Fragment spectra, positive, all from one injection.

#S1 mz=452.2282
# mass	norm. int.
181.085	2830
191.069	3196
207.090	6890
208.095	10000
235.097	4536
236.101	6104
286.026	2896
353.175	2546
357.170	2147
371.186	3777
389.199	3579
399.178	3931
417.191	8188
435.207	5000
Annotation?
Ion formula C23H34NO8+; adduct and structure open. Confidence 0.95. Observed at 7.0 min.
Assigned peaks: 235.097: C13H15O4+; 353.175: C22H25O4+ (CH9NO4 lost); 357.170: C21H25O5+ (C2H9NO3 lost); 371.186: C22H27O5+ (CH7NO3 lost); 417.191: C23H29O7+ (H2O + NH3 lost)

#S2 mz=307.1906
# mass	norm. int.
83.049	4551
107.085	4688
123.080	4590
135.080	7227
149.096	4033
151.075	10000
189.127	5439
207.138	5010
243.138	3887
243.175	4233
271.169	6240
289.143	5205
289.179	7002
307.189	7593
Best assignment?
Ion formula C18H27O4+; adduct and structure open. Confidence 0.99. Observed at 7.0 min.
Assigned peaks: 83.049: C5H7O+; 107.085: C8H11+; 149.096: C10H13O+; 151.075: C9H11O2+; 189.127: C13H17O+; 207.138: C13H19O2+; 243.138: C16H19O2+ (C2H8O2 lost); 243.175: C17H23O+ (CH2O2 + H2O lost); 271.169: C18H23O2+ (2 H2O lost); 289.179: C18H25O3+ (H2O lost); 307.189: C18H27O4+ (precursor)
Chance of each structure for C18H26O4 [M+H]+: CC(C=CC1(O)C(C)=C(C(C)C)C(=O)CC1(C)C)=CC(=O)O 0.19; Libertalide N, CC1CCC2C(C1)CC1OCC(=CC=O)C(=O)C2(C)C1(C)O 0.06; none of these 0.75

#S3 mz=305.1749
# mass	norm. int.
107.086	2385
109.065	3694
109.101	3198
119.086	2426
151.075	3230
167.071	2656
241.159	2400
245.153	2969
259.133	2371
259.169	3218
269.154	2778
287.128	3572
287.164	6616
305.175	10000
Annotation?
Ion formula C18H25O4+; adduct and structure open. Confidence 1.00. Observed at 7.0 min.
Assigned peaks: 107.086: C8H11+; 109.065: C7H9O+; 109.101: C8H13+; 119.086: C9H11+; 151.075: C9H11O2+; 167.071: C9H11O3+; 241.159: C17H21O+ (CH2O2 + H2O lost); 245.153: C16H21O2+ (C2H4O2 lost); 259.133: C16H19O3+ (C2H6O lost); 259.169: C17H23O2+ (CH2O2 lost); 269.154: C18H21O2+ (2 H2O lost); 287.164: C18H23O3+ (H2O lost); 305.175: C18H25O4+ (precursor)

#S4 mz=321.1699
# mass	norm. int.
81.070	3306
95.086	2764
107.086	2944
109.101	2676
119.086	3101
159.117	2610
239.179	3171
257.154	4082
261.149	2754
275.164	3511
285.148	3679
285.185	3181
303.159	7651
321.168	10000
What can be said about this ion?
Ion C18H25O5+, likely [M+H]+ of C18H24O5; structure open. Confidence 0.89. Observed at 7.1 min.
Assigned peaks: 81.070: C6H9+; 95.086: C7H11+; 107.086: C8H11+; 109.101: C8H13+; 119.086: C9H11+; 159.117: C12H15+; 257.154: C17H21O2+ (CH2O2 + H2O lost); 261.149: C16H21O3+ (C2H4O2 lost); 275.164: C17H23O3+ (CH2O2 lost); 285.148: C18H21O3+ (2 H2O lost); 303.159: C18H23O4+ (H2O lost); 321.168: C18H25O5+ (precursor)

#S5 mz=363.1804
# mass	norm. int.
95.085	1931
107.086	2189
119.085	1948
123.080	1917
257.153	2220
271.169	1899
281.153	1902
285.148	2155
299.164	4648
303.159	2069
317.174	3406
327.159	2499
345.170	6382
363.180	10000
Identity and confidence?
Ion C20H27O6+, likely [M+H]+ of C20H26O6; structure open. Confidence 0.87. Observed at 7.1 min.
Assigned peaks: 95.085: C7H11+; 107.086: C8H11+; 119.085: C9H11+; 257.153: C17H21O2+; 271.169: C18H23O2+ (C2H4O4 lost); 281.153: C19H21O2+ (CH6O4 lost); 285.148: C18H21O3+ (C2H6O3 lost); 299.164: C19H23O3+ (CH2O2 + H2O lost); 303.159: C18H23O4+ (C2H4O2 lost); 317.174: C19H25O4+ (CH2O2 lost); 327.159: C20H23O4+ (2 H2O lost); 345.170: C20H25O5+ (H2O lost); 363.180: C20H27O6+ (precursor)

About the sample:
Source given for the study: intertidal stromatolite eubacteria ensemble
Acquired on: Q Exactive
Site: S5
Method: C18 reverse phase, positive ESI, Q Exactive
Material: pool water (dissolved organic matter)
Setting: stromatolite barrage pool
Study: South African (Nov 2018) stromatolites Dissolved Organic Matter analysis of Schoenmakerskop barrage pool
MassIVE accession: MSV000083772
